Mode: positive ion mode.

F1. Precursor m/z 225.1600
m/z=84.0812, intensity=18, annotation=C5H10N+ | m/z=85.0650, intensity=5, annotation=C5H9O+ | m/z=86.0965, intensity=20, annotation=C5H12N+ | m/z=110.0713, intensity=17 | m/z=124.0394, intensity=11, annotation=C6H6NO2+ | m/z=125.0428, intensity=4 | m/z=126.0912, intensity=4, annotation=C7H12NO+ | m/z=128.1071, intensity=14, annotation=C7H14NO+ | m/z=153.1389, intensity=3, annotation=C9H17N2+ | m/z=165.1393, intensity=4, annotation=C10H17N2+ | m/z=166.1230, intensity=17, annotation=C10H16NO+ | m/z=183.1502, intensity=3, annotation=C10H19N2O+ | m/z=207.1500, intensity=15, annotation=C12H19N2O+ | m/z=225.1603, intensity=100, annotation=C12H21N2O2+ (precursor)
Call: Ion formula C12H21N2O2+; adduct and structure open. Eluted at 3.1 min.

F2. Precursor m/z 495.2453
m/z=70.0655, intensity=3 | m/z=86.0966, intensity=100, annotation=C5H12N+ | m/z=120.0809, intensity=17, annotation=C8H10N+ | m/z=126.0550, intensity=4, annotation=C6H8NO2+ | m/z=166.0864, intensity=18, annotation=C9H12NO2+ | m/z=171.0766, intensity=5, annotation=C7H11N2O3+ | m/z=173.1285, intensity=6, annotation=C8H17N2O2+ | m/z=181.0608, intensity=10, annotation=C8H9N2O3+ | m/z=189.0872, intensity=4, annotation=C7H13N2O4+ | m/z=199.0715, intensity=14, annotation=C8H11N2O4+ | m/z=217.0820, intensity=6, annotation=C8H13N2O5+ | m/z=266.1496, intensity=3 | m/z=279.1703, intensity=11, annotation=C15H23N2O3+ | m/z=312.1551, intensity=7, annotation=C14H22N3O5+
Call: Ion C23H35N4O8+, likely [M+H]+ of C23H34N4O8; structure open. Likely class: Polypeptides. Eluted at 3.1 min.
Chance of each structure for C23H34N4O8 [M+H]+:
- CC(C)CC(NC(=O)C(CO)NC(=O)C(N)CCC(=O)O)C(=O)NC(Cc1ccccc1)C(=O)O (in silico), p=20%
- none of these, p=80%

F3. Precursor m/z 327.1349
m/z=61.9196, intensity=4 | m/z=61.9230, intensity=4 | m/z=70.0655, intensity=30, annotation=C4H8N+ | m/z=72.0811, intensity=7, annotation=C4H10N+ | m/z=84.0809, intensity=9, annotation=C5H10N+ | m/z=86.0966, intensity=23, annotation=C5H12N+ | m/z=89.0597, intensity=10, annotation=C4H9O2+ | m/z=110.0715, intensity=10 | m/z=154.0840, intensity=11, annotation=C6H13NNaO2+ | m/z=159.9946, intensity=5 | m/z=214.0511, intensity=98, annotation=C7H13NNaO3S+ | m/z=306.2031, intensity=6 | m/z=309.2209, intensity=5 | m/z=327.1350, intensity=100, annotation=C13H24N2NaO4S+ (precursor)
Call: Ion C13H24N2NaO4S+, likely [M+Na]+ of C13H24N2O4S; structure open. Eluted at 3.1 min.
Chance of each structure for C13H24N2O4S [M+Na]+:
- N-acetyl-methionyl-isoleucine, CCC(C)C(NC(=O)C(CCSC)NC(C)=O)C(=O)O, p=17%
- none of these, p=83%

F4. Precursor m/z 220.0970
m/z=57.0340, intensity=9, annotation=C3H5O+ | m/z=75.0443, intensity=47, annotation=C3H7O2+ | m/z=91.0543, intensity=40, annotation=C7H7+ | m/z=105.0701, intensity=6, annotation=C8H9+ | m/z=118.0651, intensity=42, annotation=C8H8N+ | m/z=120.0808, intensity=17, annotation=C8H10N+ | m/z=129.0701, intensity=11, annotation=C10H9+ | m/z=146.0604, intensity=6, annotation=C9H8NO+ | m/z=146.0965, intensity=70, annotation=C10H12N+ | m/z=156.0812, intensity=11, annotation=C11H10N+ | m/z=174.0915, intensity=100, annotation=C11H12NO+ | m/z=192.1021, intensity=19, annotation=C11H14NO2+ | m/z=202.0868, intensity=7, annotation=C12H12NO2+ | m/z=220.0970, intensity=20, annotation=C12H14NO3+ (precursor)
Call: Ion formula C12H14NO3+; adduct and structure open. Eluted at 3.1 min.

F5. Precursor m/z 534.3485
m/z=59.0497, intensity=81, annotation=C3H7O+ | m/z=70.0655, intensity=32 | m/z=72.0810, intensity=6 | m/z=84.0808, intensity=6 | m/z=86.0968, intensity=21 | m/z=87.0443, intensity=7, annotation=C4H7O2+ | m/z=89.0598, intensity=100, annotation=C4H9O2+ | m/z=103.0754, intensity=99, annotation=C5H11O2+ | m/z=110.0716, intensity=5 | m/z=117.0914, intensity=4, annotation=C6H13O2+ | m/z=133.0859, intensity=54, annotation=C6H13O3+ | m/z=147.1016, intensity=30, annotation=C7H15O3+ | m/z=159.0929, intensity=4 | m/z=177.1119, intensity=15, annotation=C8H17O4+
Call: Ion formula C23H52NO12+; adduct and structure open. Eluted at 3.2 min.

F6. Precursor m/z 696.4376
m/z=70.0655, intensity=28 | m/z=72.0811, intensity=3 | m/z=84.0447, intensity=6 | m/z=86.0969, intensity=3 | m/z=87.0442, intensity=16, annotation=C4H7O2+ | m/z=89.0599, intensity=100, annotation=C4H9O2+ | m/z=107.0707, intensity=2 | m/z=126.0554, intensity=3 | m/z=131.0709, intensity=4 | m/z=133.0861, intensity=51, annotation=C6H13O3+ | m/z=155.0821, intensity=2 | m/z=175.0969, intensity=3 | m/z=177.1129, intensity=15, annotation=C8H17O4+ | m/z=229.1549, intensity=3
Call: Ion formula C30H66NO16+; adduct and structure open. Eluted at 3.2 min.

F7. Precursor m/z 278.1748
m/z=55.0548, intensity=11, annotation=C4H7+ | m/z=70.0655, intensity=9, annotation=C4H8N+ | m/z=101.0598, intensity=16, annotation=C5H9O2+ | m/z=126.0915, intensity=9, annotation=C7H12NO+ | m/z=133.1012, intensity=10, annotation=C10H13+ | m/z=159.1043, intensity=8, annotation=C11H13N+• | m/z=160.1122, intensity=65, annotation=C11H14N+ | m/z=161.0961, intensity=9, annotation=C11H13O+ | m/z=197.1654, intensity=5 | m/z=204.0446, intensity=5 | m/z=214.1593, intensity=5, annotation=C15H20N+ | m/z=242.1547, intensity=10, annotation=C16H20NO+ | m/z=260.1648, intensity=57, annotation=C16H22NO2+ | m/z=278.1750, intensity=100, annotation=C16H24NO3+ (precursor)
Call: Ion C16H24NO3+, likely [M+H]+ of C16H23NO3; structure open. Eluted at 3.3 min.

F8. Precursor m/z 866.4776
m/z=70.0655, intensity=100, annotation=C4H8N+ | m/z=84.0446, intensity=9, annotation=C4H6NO+ | m/z=86.0968, intensity=6, annotation=C5H12N+ | m/z=98.0603, intensity=10, annotation=C5H8NO+ | m/z=101.0712, intensity=11, annotation=C4H9N2O+ | m/z=111.0797, intensity=6, annotation=C7H11O+ | m/z=115.0866, intensity=7, annotation=C5H11N2O+ | m/z=126.0552, intensity=6, annotation=C6H8NO2+ | m/z=183.1502, intensity=8, annotation=C10H19N2O+ | m/z=226.1192, intensity=10, annotation=C10H16N3O3+ | m/z=263.1406, intensity=7 | m/z=323.1723, intensity=20 | m/z=373.1856, intensity=5, annotation=C18H29O8+ | m/z=671.0722, intensity=5
Call: Ion C43H64N9O10+, likely [M+H]+ of C43H63N9O10; structure open. Eluted at 3.3 min.

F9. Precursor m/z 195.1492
m/z=58.0657, intensity=6, annotation=C3H8N+ | m/z=69.0702, intensity=3 | m/z=80.0498, intensity=9, annotation=C5H6N+ | m/z=84.0810, intensity=5, annotation=C5H10N+ | m/z=86.0966, intensity=21, annotation=C5H12N+ | m/z=113.9642, intensity=4 | m/z=128.1069, intensity=5, annotation=C7H14NO+ | m/z=135.0442, intensity=17 | m/z=136.0481, intensity=4 | m/z=136.1122, intensity=100, annotation=C9H14N+ | m/z=137.1154, intensity=3 | m/z=153.1388, intensity=61, annotation=C9H17N2+ | m/z=154.1425, intensity=2 | m/z=195.1494, intensity=54, annotation=C11H19N2O+ (precursor)
Call: Ion formula C11H19N2O+; adduct and structure open. Eluted at 3.5 min.

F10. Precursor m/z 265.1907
m/z=89.0598, intensity=2 | m/z=110.0709, intensity=2 | m/z=132.9503, intensity=2 | m/z=149.8844, intensity=2 | m/z=163.0874, intensity=3, annotation=C9H11N2O+ | m/z=166.9584, intensity=2 | m/z=179.0206, intensity=2 | m/z=205.1342, intensity=18, annotation=C12H17N2O+ | m/z=212.8166, intensity=2 | m/z=219.1855, intensity=19, annotation=C14H23N2+ | m/z=222.1359, intensity=2 | m/z=247.1807, intensity=58, annotation=C15H23N2O+ | m/z=248.1846, intensity=2 | m/z=265.1911, intensity=100, annotation=C15H25N2O2+ (precursor)
Call: Ion formula C15H25N2O2+; adduct and structure open. Eluted at 3.6 min.

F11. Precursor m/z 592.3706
m/z=70.0655, intensity=30, annotation=C4H8N+ | m/z=72.0811, intensity=3 | m/z=86.0966, intensity=100, annotation=C5H12N+ | m/z=89.0599, intensity=13 | m/z=116.0707, intensity=5, annotation=C5H10NO2+ | m/z=120.0807, intensity=50, annotation=C8H10N+ | m/z=199.1809, intensity=24, annotation=C11H23N2O+ | m/z=227.1758, intensity=13, annotation=C12H23N2O2+ | m/z=233.1650, intensity=66, annotation=C14H21N2O+ | m/z=261.1598, intensity=80, annotation=C15H21N2O2+ | m/z=261.1856, intensity=4 | m/z=262.2066, intensity=3 | m/z=374.2447, intensity=34, annotation=C21H32N3O3+ | m/z=493.7498, intensity=3
Call: Ion C30H50N5O7+, likely [M+H]+ of C30H49N5O7; structure open. Eluted at 3.7 min.

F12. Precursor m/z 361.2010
m/z=93.0699, intensity=4, annotation=C7H9+ | m/z=105.0700, intensity=7, annotation=C8H9+ | m/z=107.0856, intensity=5, annotation=C8H11+ | m/z=121.0647, intensity=16, annotation=C8H9O+ | m/z=135.0807, intensity=8, annotation=C9H11O+ | m/z=145.1014, intensity=10, annotation=C11H13+ | m/z=147.0802, intensity=8, annotation=C10H11O+ | m/z=157.1017, intensity=4, annotation=C12H13+ | m/z=163.1119, intensity=77, annotation=C11H15O+ | m/z=241.1590, intensity=4, annotation=C17H21O+ | m/z=283.1691, intensity=3, annotation=C19H23O2+ | m/z=299.1641, intensity=3, annotation=C19H23O3+ | m/z=343.1899, intensity=11, annotation=C21H27O4+ | m/z=361.2011, intensity=100, annotation=C21H29O5+ (precursor)
Call: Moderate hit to Cortisone, C1CC2=CC(=O)CCC2(C)C2C(=O)CC3(C)C(CCC3(O)C(=O)CO)C12; C21H28O5 as [M+H]+. The formula is firmer than the structure. Eluted at 3.9 min.

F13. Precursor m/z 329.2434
m/z=70.0654, intensity=32, annotation=C4H8N+ | m/z=95.0855, intensity=3 | m/z=115.0867, intensity=100, annotation=C5H11N2O+ | m/z=116.0707, intensity=10, annotation=C5H10NO2+ | m/z=133.0969, intensity=3 | m/z=144.1395, intensity=4 | m/z=231.2004, intensity=2 | m/z=293.2221, intensity=15, annotation=C17H29N2O2+ | m/z=311.2326, intensity=5, annotation=C17H31N2O3+ | m/z=329.2460, intensity=3, annotation=C17H33N2O4+ (precursor)
Call: Ion C17H33N2O4+, likely [M+H]+ of C17H32N2O4; structure open. Eluted at 4.0 min.

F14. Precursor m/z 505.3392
m/z=72.8925, intensity=5 | m/z=86.0965, intensity=100, annotation=C5H12N+ | m/z=89.0602, intensity=5 | m/z=120.0809, intensity=51, annotation=C8H10N+ | m/z=133.0862, intensity=6 | m/z=201.7672, intensity=5 | m/z=227.9652, intensity=5 | m/z=233.1648, intensity=36, annotation=C14H21N2O+ | m/z=245.1859, intensity=17, annotation=C12H25N2O3+ | m/z=261.1592, intensity=43, annotation=C15H21N2O2+ | m/z=325.0676, intensity=5
Call: Ion C27H45N4O5+, likely [M+H]+ of C27H44N4O5; structure open. Eluted at 4.0 min.

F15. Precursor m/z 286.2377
m/z=57.0704, intensity=4, annotation=C4H9+ | m/z=81.0701, intensity=8, annotation=C6H9+ | m/z=83.0858, intensity=4, annotation=C6H11+ | m/z=85.1012, intensity=5, annotation=C6H13+ | m/z=93.0702, intensity=5, annotation=C7H9+ | m/z=95.0856, intensity=9, annotation=C7H11+ | m/z=107.0858, intensity=5, annotation=C8H11+ | m/z=109.1012, intensity=10, annotation=C8H13+ | m/z=113.0962, intensity=9, annotation=C7H13O+ | m/z=121.1015, intensity=4, annotation=C9H13+ | m/z=223.2053, intensity=4, annotation=C15H27O+ | m/z=250.2165, intensity=29, annotation=C16H28NO+ | m/z=268.2269, intensity=79, annotation=C16H30NO2+ | m/z=286.2376, intensity=100, annotation=C16H32NO3+ (precursor)
Call: Ion C16H32NO3+, likely [M+H]+ of C16H31NO3; structure open. Eluted at 4.0 min.

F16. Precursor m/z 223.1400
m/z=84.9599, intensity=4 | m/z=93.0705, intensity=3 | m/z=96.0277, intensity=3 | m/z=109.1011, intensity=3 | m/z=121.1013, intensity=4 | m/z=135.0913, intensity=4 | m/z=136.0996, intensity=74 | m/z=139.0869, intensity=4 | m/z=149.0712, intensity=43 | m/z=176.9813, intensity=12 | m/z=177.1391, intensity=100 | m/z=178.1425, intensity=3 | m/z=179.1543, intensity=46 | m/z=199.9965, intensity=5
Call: Unassigned. Eluted at 4.0 min.

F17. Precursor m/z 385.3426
m/z=72.0812, intensity=100, annotation=C4H10N+ | m/z=86.0965, intensity=7, annotation=C5H12N+ | m/z=147.9659, intensity=5 | m/z=270.7083, intensity=4 | m/z=299.3097, intensity=4 | m/z=301.2496, intensity=4, annotation=C16H33N2O3+ | m/z=314.2689, intensity=6, annotation=C18H36NO3+ | m/z=368.3178, intensity=34, annotation=C22H42NO3+ | m/z=385.3439, intensity=24, annotation=C22H45N2O3+ (precursor)
Call: Ion C22H45N2O3+, likely [M+H]+ of C22H44N2O3; structure open. Eluted at 4.0 min.

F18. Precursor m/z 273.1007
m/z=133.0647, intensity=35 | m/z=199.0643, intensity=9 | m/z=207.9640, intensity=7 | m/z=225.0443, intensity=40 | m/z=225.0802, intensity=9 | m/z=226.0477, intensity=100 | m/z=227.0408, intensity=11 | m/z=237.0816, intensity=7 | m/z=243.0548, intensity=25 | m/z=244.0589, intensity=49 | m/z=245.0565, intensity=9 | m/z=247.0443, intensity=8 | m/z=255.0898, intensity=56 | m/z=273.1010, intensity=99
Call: Not annotated. Eluted at 4.1 min.

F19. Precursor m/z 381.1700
m/z=70.0654, intensity=8 | m/z=75.0443, intensity=13, annotation=C3H7O2+ | m/z=89.9045, intensity=6 | m/z=95.0493, intensity=38, annotation=C6H7O+ | m/z=97.0647, intensity=6, annotation=C6H9O+ | m/z=99.0441, intensity=39, annotation=C5H7O2+ | m/z=121.0753, intensity=6 | m/z=125.0598, intensity=26, annotation=C7H9O2+ | m/z=127.0754, intensity=7, annotation=C7H11O2+ | m/z=141.0549, intensity=10, annotation=C7H9O3+ | m/z=155.0703, intensity=100, annotation=C8H11O3+ | m/z=159.0649, intensity=7, annotation=C7H11O4+ | m/z=159.9266, intensity=7 | m/z=272.7556, intensity=7
Call: C23H25O5+ fits the precursor and fragments; [M+H]+ of C23H24O5. Structure not assigned. Eluted at 4.2 min.

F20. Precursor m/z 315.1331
m/z=51.9904, intensity=3 | m/z=180.8779, intensity=4 | m/z=227.1181, intensity=84, annotation=C14H15N2O+ | m/z=240.0890, intensity=24, annotation=C14H12N2O2+• | m/z=241.1341, intensity=5, annotation=C15H17N2O+ | m/z=253.1348, intensity=5, annotation=C16H17N2O+ | m/z=255.1129, intensity=100, annotation=C15H15N2O2+ | m/z=264.9908, intensity=4 | m/z=269.1288, intensity=38, annotation=C16H17N2O2+ | m/z=287.1392, intensity=41, annotation=C16H19N2O3+ | m/z=297.1225, intensity=57, annotation=C17H17N2O3+ | m/z=298.1249, intensity=6 | m/z=315.1327, intensity=19, annotation=C17H19N2O4+ (precursor)
Call: Ion C17H19N2O4+, likely [M+H]+ of C17H18N2O4; structure open. Eluted at 4.3 min.

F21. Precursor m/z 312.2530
m/z=67.0547, intensity=10, annotation=C5H7+ | m/z=71.0858, intensity=5, annotation=C5H11+ | m/z=81.0701, intensity=16, annotation=C6H9+ | m/z=83.0858, intensity=6, annotation=C6H11+ | m/z=93.0702, intensity=14, annotation=C7H9+ | m/z=95.0858, intensity=11, annotation=C7H11+ | m/z=107.0858, intensity=6, annotation=C8H11+ | m/z=109.1013, intensity=11, annotation=C8H13+ | m/z=121.1015, intensity=11, annotation=C9H13+ | m/z=128.1071, intensity=10 | m/z=135.1173, intensity=6, annotation=C10H15+ | m/z=277.2161, intensity=16, annotation=C18H29O2+ | m/z=294.2424, intensity=41, annotation=C18H32NO2+ | m/z=312.2533, intensity=100, annotation=C18H34NO3+ (precursor)
Call: Ion formula C18H34NO3+; adduct and structure open. Eluted at 4.4 min.

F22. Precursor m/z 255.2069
m/z=67.0546, intensity=6, annotation=C5H7+ | m/z=69.0703, intensity=7, annotation=C5H9+ | m/z=81.0699, intensity=7, annotation=C6H9+ | m/z=84.0810, intensity=18, annotation=C5H10N+ | m/z=84.9598, intensity=7 | m/z=95.0856, intensity=10, annotation=C7H11+ | m/z=109.1012, intensity=13, annotation=C8H13+ | m/z=129.1023, intensity=100, annotation=C6H13N2O+ | m/z=130.1058, intensity=6 | m/z=135.1168, intensity=10, annotation=C10H15+ | m/z=204.9333, intensity=7 | m/z=232.9291, intensity=11 | m/z=237.1836, intensity=14 | m/z=250.9391, intensity=6
Call: Ion formula C14H27N2O2+; adduct and structure open. Eluted at 4.5 min.

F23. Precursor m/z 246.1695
m/z=55.0549, intensity=17, annotation=C4H7+ | m/z=74.0602, intensity=26 | m/z=83.0856, intensity=26, annotation=C6H11+ | m/z=84.9601, intensity=31 | m/z=88.0757, intensity=36 | m/z=94.1241, intensity=19 | m/z=97.1014, intensity=73, annotation=C7H13+ | m/z=115.0754, intensity=41, annotation=C6H11O2+ | m/z=125.0963, intensity=100, annotation=C8H13O+ | m/z=153.0917, intensity=23, annotation=C9H13O2+ | m/z=189.1124, intensity=39, annotation=C9H17O4+ | m/z=191.1453, intensity=22 | m/z=228.2317, intensity=31 | m/z=240.9100, intensity=31
Call: Ion formula C12H24NO4+; adduct and structure open. Eluted at 4.6 min.

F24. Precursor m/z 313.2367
m/z=67.0546, intensity=29, annotation=C5H7+ | m/z=71.0858, intensity=64, annotation=C5H11+ | m/z=81.0700, intensity=27, annotation=C6H9+ | m/z=93.0699, intensity=23, annotation=C7H9+ | m/z=95.0856, intensity=23, annotation=C7H11+ | m/z=97.1012, intensity=21, annotation=C7H13+ | m/z=99.0805, intensity=57, annotation=C6H11O+ | m/z=107.0855, intensity=24, annotation=C8H11+ | m/z=109.1013, intensity=25, annotation=C8H13+ | m/z=135.1169, intensity=24, annotation=C10H15+ | m/z=141.1274, intensity=87 | m/z=169.1223, intensity=40, annotation=C10H17O2+ | m/z=277.2162, intensity=72, annotation=C18H29O2+ | m/z=295.2266, intensity=100, annotation=C18H31O3+
Call: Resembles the [M+H]+ spectrum of FA 18:2;O (m/z 297.2424); the precursor differs by +O. Likely C18H32O4, observed as [M+H]+. The formula is firmer than the structure. Eluted at 4.8 min.

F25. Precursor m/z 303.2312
m/z=81.0700, intensity=10, annotation=C6H9+ | m/z=95.0856, intensity=10, annotation=C7H11+ | m/z=105.0700, intensity=20, annotation=C8H9+ | m/z=107.0854, intensity=6, annotation=C8H11+ | m/z=109.0286, intensity=7, annotation=C6H5O2+ | m/z=113.0596, intensity=11, annotation=C6H9O2+ | m/z=119.0855, intensity=23, annotation=C9H11+ | m/z=131.0855, intensity=9, annotation=C10H11+ | m/z=133.1013, intensity=9, annotation=C10H13+ | m/z=145.1012, intensity=7, annotation=C11H13+ | m/z=175.1479, intensity=6, annotation=C13H19+ | m/z=187.1485, intensity=8, annotation=C14H19+ | m/z=285.2223, intensity=9, annotation=C20H29O+ | m/z=303.2308, intensity=100, annotation=C20H31O2+ (precursor)
Call: Ion formula C20H31O2+; adduct and structure open. Eluted at 4.9 min.

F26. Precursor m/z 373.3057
m/z=69.0702, intensity=3 | m/z=83.0856, intensity=3 | m/z=84.0809, intensity=100, annotation=C5H10N+ | m/z=101.1075, intensity=3 | m/z=129.1023, intensity=98, annotation=C6H13N2O+ | m/z=130.0863, intensity=43, annotation=C6H12NO2+ | m/z=147.1130, intensity=30, annotation=C6H15N2O2+ | m/z=155.0819, intensity=7, annotation=C7H11N2O2+ | m/z=337.2849, intensity=6, annotation=C20H37N2O2+ | m/z=355.2965, intensity=12, annotation=C20H39N2O3+ | m/z=373.3064, intensity=53, annotation=C20H41N2O4+ (precursor)
Call: Ion C20H41N2O4+, likely [M+H]+ of C20H40N2O4; structure open. Eluted at 4.9 min.
Chance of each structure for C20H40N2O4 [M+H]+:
- 3-hydroxytetradecanoyl lysine, CCCCCCCCCCCC(O)CC(=O)NC(CCCCN)C(=O)O (in silico), p=12%
- none of these, p=88%

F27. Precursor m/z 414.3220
m/z=71.0593, intensity=3 | m/z=81.0701, intensity=5, annotation=C6H9+ | m/z=89.0599, intensity=5 | m/z=95.0490, intensity=4, annotation=C6H7O+ | m/z=99.0432, intensity=3, annotation=C5H7O2+ | m/z=100.0761, intensity=7, annotation=C5H10NO+ | m/z=101.0598, intensity=8, annotation=C5H9O2+ | m/z=155.0704, intensity=5, annotation=C8H11O3+ | m/z=296.2570, intensity=4 | m/z=329.1894, intensity=5 | m/z=378.3001, intensity=5, annotation=C23H40NO3+ | m/z=396.3101, intensity=18, annotation=C23H42NO4+ | m/z=414.3215, intensity=100, annotation=C23H44NO5+ (precursor)
Call: Best ion formula, uncertain: C23H44NO5+. Eluted at 5.0 min.

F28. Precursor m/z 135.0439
m/z=53.0391, intensity=6, annotation=C4H5+ | m/z=55.0183, intensity=7, annotation=C3H3O+ | m/z=67.0548, intensity=4 | m/z=76.9331, intensity=7 | m/z=79.0545, intensity=93, annotation=C6H7+ | m/z=91.0543, intensity=25, annotation=C7H7+ | m/z=93.0697, intensity=40 | m/z=94.8993, intensity=5 | m/z=100.0119, intensity=6 | m/z=107.0492, intensity=87, annotation=C7H7O+ | m/z=107.0857, intensity=66 | m/z=113.0195, intensity=5 | m/z=135.0444, intensity=100, annotation=C8H7O2+ (precursor)
Call: Ion formula C8H7O2+; adduct and structure open. Eluted at 5.0 min.

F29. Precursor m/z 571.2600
m/z=75.0441, intensity=5, annotation=C3H7O2+ | m/z=81.0337, intensity=4, annotation=C5H5O+ | m/z=85.0286, intensity=3 | m/z=95.0493, intensity=16, annotation=C6H7O+ | m/z=99.0442, intensity=23, annotation=C5H7O2+ | m/z=109.0286, intensity=10, annotation=C6H5O2+ | m/z=111.0442, intensity=7, annotation=C6H7O2+ | m/z=125.0598, intensity=10, annotation=C7H9O2+ | m/z=127.0389, intensity=4 | m/z=127.0756, intensity=3 | m/z=141.0548, intensity=19, annotation=C7H9O3+ | m/z=155.0704, intensity=100, annotation=C8H11O3+ | m/z=159.0655, intensity=6, annotation=C7H11O4+ | m/z=173.0812, intensity=8, annotation=C8H13O4+
Call: Best ion formula, uncertain: C24H43O15+. Eluted at 5.0 min.

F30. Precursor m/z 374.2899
m/z=56.0500, intensity=100, annotation=C3H6N+ | m/z=58.0656, intensity=25, annotation=C3H8N+ | m/z=74.0604, intensity=26, annotation=C3H8NO+ | m/z=81.0338, intensity=22, annotation=C5H5O+ | m/z=85.0285, intensity=9, annotation=C4H5O2+ | m/z=99.0444, intensity=23, annotation=C5H7O2+ | m/z=102.0551, intensity=75, annotation=C4H8NO2+ | m/z=109.0287, intensity=20, annotation=C6H5O2+ | m/z=141.0546, intensity=22, annotation=C7H9O3+ | m/z=185.0812, intensity=19, annotation=C9H13O4+ | m/z=310.2750, intensity=16, annotation=C19H36NO2+ | m/z=328.2855, intensity=20, annotation=C19H38NO3+ | m/z=356.2795, intensity=61, annotation=C20H38NO4+ | m/z=374.2915, intensity=59, annotation=C20H40NO5+ (precursor)
Call: Ion C20H40NO5+, likely [M+H]+ of C20H39NO5; structure open. Eluted at 5.1 min.

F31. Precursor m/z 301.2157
m/z=81.0703, intensity=9, annotation=C6H9+ | m/z=117.0699, intensity=26, annotation=C9H9+ | m/z=121.1010, intensity=13, annotation=C9H13+ | m/z=129.0699, intensity=9, annotation=C10H9+ | m/z=131.0859, intensity=12, annotation=C10H11+ | m/z=143.0861, intensity=13, annotation=C11H11+ | m/z=157.1015, intensity=16, annotation=C12H13+ | m/z=171.1163, intensity=11, annotation=C13H15+ | m/z=199.1118, intensity=27, annotation=C14H15O+ | m/z=209.1326, intensity=11 | m/z=217.1595, intensity=8, annotation=C15H21O+ | m/z=241.1951, intensity=16, annotation=C18H25+ | m/z=283.2053, intensity=29, annotation=C20H27O+ | m/z=301.2157, intensity=100, annotation=C20H29O2+ (precursor)
Call: Ion formula C20H29O2+; adduct and structure open. Eluted at 5.1 min.

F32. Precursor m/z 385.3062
m/z=70.0655, intensity=28, annotation=C4H8N+ | m/z=74.1069, intensity=2 | m/z=115.0867, intensity=100, annotation=C5H11N2O+ | m/z=116.0706, intensity=12, annotation=C5H10NO2+ | m/z=141.0661, intensity=4 | m/z=155.0701, intensity=2 | m/z=156.0115, intensity=10 | m/z=229.1089, intensity=24 | m/z=230.1169, intensity=9 | m/z=231.1244, intensity=11 | m/z=242.2234, intensity=2 | m/z=349.2839, intensity=8, annotation=C21H37N2O2+ | m/z=367.2974, intensity=5, annotation=C21H39N2O3+ | m/z=385.3031, intensity=3, annotation=C21H41N2O4+ (precursor)
Call: Level 3: related to FA 16:1 amide of ornithine, with +O (+15.9949 Da). So [M+H]+ of C21H40N2O4. The scaffold is a hypothesis. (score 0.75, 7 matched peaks). Eluted at 5.1 min.

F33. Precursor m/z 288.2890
m/z=57.0704, intensity=10, annotation=C4H9+ | m/z=59.0496, intensity=2, annotation=C3H7O+ | m/z=70.0654, intensity=3 | m/z=71.0858, intensity=7, annotation=C5H11+ | m/z=85.1013, intensity=3, annotation=C6H13+ | m/z=88.0759, intensity=11 | m/z=90.9768, intensity=2 | m/z=102.0550, intensity=10 | m/z=106.0862, intensity=25 | m/z=116.0706, intensity=23 | m/z=208.8833, intensity=2 | m/z=226.8941, intensity=3 | m/z=236.8777, intensity=2 | m/z=288.2897, intensity=100, annotation=C17H38NO2+ (precursor)
Call: Ion formula C17H38NO2+; adduct and structure open. Likely class: Fatty Acyls. Eluted at 5.1 min.

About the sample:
Species: Homo sapiens
Mass spectrometer: Q Exactive
Extract: 80% methanol
Material: saliva
Time: 10:00 h
Data set: SEED - Saliva Dataset
